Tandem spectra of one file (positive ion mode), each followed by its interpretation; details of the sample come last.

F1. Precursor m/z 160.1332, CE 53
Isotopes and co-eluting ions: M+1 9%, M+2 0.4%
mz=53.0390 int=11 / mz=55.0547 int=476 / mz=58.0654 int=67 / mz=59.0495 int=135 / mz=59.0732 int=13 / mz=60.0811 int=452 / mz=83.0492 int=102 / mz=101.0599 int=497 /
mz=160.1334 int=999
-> The ion is C8H18NO2+. RT 7.6 min.
Assigned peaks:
55.0547: C4H7+ loss of C4H11NO2
58.0654: C3H8N+ loss of C5H10O2
59.0495: C3H7O+ loss of C5H11NO
60.0811: C3H10N+ loss of C5H8O2
83.0492: C5H7O+ loss of C3H11NO
101.0599: C5H9O2+ loss of C3H9N
160.1334: C8H18NO2+ precursor

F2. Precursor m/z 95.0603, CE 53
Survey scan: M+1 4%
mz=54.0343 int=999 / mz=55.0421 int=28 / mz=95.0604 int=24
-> The ion is C5H7N2+. RT 7.6 min.
Assigned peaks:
54.0343: C3H4N+ loss of C2H3N
95.0604: C5H7N2+ precursor

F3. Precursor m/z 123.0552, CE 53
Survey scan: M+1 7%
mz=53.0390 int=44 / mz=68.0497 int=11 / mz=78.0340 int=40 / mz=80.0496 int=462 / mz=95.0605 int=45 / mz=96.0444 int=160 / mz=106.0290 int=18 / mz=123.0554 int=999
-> Putatively Nicotinamide (C6H6N2O, [M+H]+): NC(=O)c1cccnc1. Class: Organoheterocyclic compounds > Pyridines and derivatives. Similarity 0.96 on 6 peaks. RT 7.6 min.
Assigned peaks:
53.0390: C4H5+ loss of C2H2N2O
68.0497: C4H6N+ loss of C2HNO
78.0340: C5H4N+ loss of CH3NO
80.0496: C5H6N+ loss of HNCO
96.0444: C5H6NO+ loss of HCN
106.0290: C6H4NO+ loss of NH3
123.0554: C6H7N2O+ precursor

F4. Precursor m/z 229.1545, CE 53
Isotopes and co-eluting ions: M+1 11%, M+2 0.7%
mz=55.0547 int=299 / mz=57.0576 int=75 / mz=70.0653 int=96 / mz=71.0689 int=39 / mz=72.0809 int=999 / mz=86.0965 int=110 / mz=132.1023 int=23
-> The ion is C11H21N2O3+. RT 7.7 min.
Assigned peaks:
55.0547: C4H7+ loss of C7H14N2O3
70.0653: C4H8N+ loss of C7H13NO3
72.0809: C4H10N+ loss of C7H11NO3
86.0965: C5H12N+ loss of C6H9NO3

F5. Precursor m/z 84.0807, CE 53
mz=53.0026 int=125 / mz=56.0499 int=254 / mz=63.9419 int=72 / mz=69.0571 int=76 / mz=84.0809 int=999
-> The ion is C5H10N+. RT 7.8 min.
Possible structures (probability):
Pentanenitrile, CCCCC#N as [M+H]+ (16%)
Isovaleramide, CC(C)CC(N)=O as [M+H-H2O]+ (5%)
N-Butylformamide, CCCCNC=O as [M+H-H2O]+ (4%)
N-Isobutylformamide, CC(C)CNC=O as [M+H-H2O]+ (3%)
N-propylacetamide, CCCNC(C)=O as [M+H-H2O]+ (3%)
something else (69%)
Assigned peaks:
56.0499: C3H6N+ loss of C2H4
84.0809: C5H10N+ precursor

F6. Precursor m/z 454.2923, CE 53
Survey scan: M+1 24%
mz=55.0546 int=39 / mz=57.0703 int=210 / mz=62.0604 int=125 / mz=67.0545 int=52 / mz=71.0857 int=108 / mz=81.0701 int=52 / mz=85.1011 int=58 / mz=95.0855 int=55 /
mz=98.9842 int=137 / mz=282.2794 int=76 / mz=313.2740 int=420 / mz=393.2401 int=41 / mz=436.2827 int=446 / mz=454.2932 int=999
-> lysophosphatidylethanolamine; LPE 16:0; C21H44NO7P; [M+H]+. RT 7.8 min.
Assigned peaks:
55.0546: C4H7+
57.0703: C4H9+
62.0604: C2H8NO+
67.0545: C5H7+
71.0857: C5H11+
81.0701: C6H9+
85.1011: C6H13+
95.0855: C7H11+
98.9842: H4O4P+
282.2794: C18H36NO+ loss of C3H9O6P
313.2740: C19H37O3+ loss of C2H8NO4P
393.2401: C19H38O6P+ loss of C2H7NO
436.2827: C21H43NO6P+ loss of H2O
454.2932: C21H45NO7P+ precursor

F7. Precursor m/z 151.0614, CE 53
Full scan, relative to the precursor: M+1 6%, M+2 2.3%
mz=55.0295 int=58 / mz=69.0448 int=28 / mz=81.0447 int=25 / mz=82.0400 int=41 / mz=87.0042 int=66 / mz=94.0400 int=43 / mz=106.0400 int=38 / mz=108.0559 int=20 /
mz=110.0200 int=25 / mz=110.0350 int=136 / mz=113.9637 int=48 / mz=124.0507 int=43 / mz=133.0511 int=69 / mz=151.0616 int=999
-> The ion is C6H7N4O+. Class: Imidazopyrimidines. RT 7.9 min.
Assigned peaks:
55.0295: C2H3N2+ loss of C4H4N2O
69.0448: C3H5N2+ loss of C3H2N2O
81.0447: C4H5N2+ loss of C2H2N2O
82.0400: C3H4N3+ loss of C3H3NO
94.0400: C4H4N3+ loss of C2H3NO
106.0400: C5H4N3+ loss of CH3NO
108.0559: C5H6N3+ loss of HNCO
110.0350: C4H4N3O+ loss of C2H3N
124.0507: C5H6N3O+ loss of HCN
133.0511: C6H5N4+ loss of H2O
151.0616: C6H7N4O+ precursor

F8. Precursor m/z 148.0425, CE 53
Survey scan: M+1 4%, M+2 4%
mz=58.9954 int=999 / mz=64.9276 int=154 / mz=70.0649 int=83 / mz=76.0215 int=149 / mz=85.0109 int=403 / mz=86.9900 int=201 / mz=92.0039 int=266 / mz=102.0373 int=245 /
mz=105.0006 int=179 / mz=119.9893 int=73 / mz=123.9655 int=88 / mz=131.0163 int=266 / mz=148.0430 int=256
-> The ion is C5H10NO2S+. Class: Carboxylic acids and derivatives. RT 7.9 min.
Assigned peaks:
58.9954: C2H3S+ loss of C3H7NO2
70.0649: C4H8N+ loss of CH2O2S
76.0215: C2H6NS+ loss of C3H4O2
85.0109: C4H5S+ loss of CH5NO2
86.9900: C3H3OS+ loss of C2H7NO
102.0373: C4H8NS+ loss of CH2O2
105.0006: C3H5O2S+ loss of C2H5N
131.0163: C5H7O2S+ loss of NH3
148.0430: C5H10NO2S+ precursor

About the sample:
Sample origin: Mus musculus
Mass spectrometer: Thermo Q Exactive Orbitrap
Study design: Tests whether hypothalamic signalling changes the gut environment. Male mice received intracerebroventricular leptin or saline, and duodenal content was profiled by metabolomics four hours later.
Treatment: vehicle (saline)
Material: duodenum intestinal content
Time: 4 h after injection
Sample: treatment group: Vehicle; sample source: Intestinal content
Dataset: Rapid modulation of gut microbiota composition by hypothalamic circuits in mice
